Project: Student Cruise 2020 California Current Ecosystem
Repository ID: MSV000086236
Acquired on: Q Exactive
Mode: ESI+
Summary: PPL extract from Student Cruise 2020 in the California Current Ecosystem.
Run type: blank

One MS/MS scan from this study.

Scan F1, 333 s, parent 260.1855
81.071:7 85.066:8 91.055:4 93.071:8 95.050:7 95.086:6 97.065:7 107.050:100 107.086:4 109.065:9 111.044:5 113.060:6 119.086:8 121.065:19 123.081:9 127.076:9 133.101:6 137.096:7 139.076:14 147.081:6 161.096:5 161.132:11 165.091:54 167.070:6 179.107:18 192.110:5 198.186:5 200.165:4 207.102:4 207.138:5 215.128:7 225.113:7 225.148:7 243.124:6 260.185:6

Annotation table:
F1 (260.1855): Ion C13H26NO4+, likely [M+NH4]+ of C13H22O4; structure open.
Fragment ions: 81.071 = C6H9+; 85.066 = C5H9O+; 91.055 = C7H7+; 93.071 = C7H9+; 95.050 = C6H7O+; 95.086 = C7H11+; 97.065 = C6H9O+; 107.050 = C7H7O+; 107.086 = C8H11+; 109.065 = C7H9O+; 111.044 = C6H7O2+; 113.060 = C6H9O2+; 119.086 = C9H11+; 121.065 = C8H9O+; 123.081 = C8H11O+; 127.076 = C7H11O2+; 133.101 = C10H13+; 137.096 = C9H13O+; 139.076 = C8H11O2+; 147.081 = C10H11O+; 161.096 = C11H13O+ (loss of C2H13NO3); 161.132 = C12H17+ (loss of CH9NO4); 165.091 = C10H13O2+ (loss of C3H13NO2); 179.107 = C11H15O2+ (loss of C2H11NO2); 198.186 = C12H24NO+ (loss of CH2O3); 200.165 = C11H22NO2+ (loss of C2H4O2); 207.138 = C13H19O2+ (loss of 2 H2O + NH3); 215.128 = C11H19O4+ (loss of C2H7N); 225.148 = C13H21O3+ (loss of H2O + NH3); 260.185 = C13H26NO4+ precursor
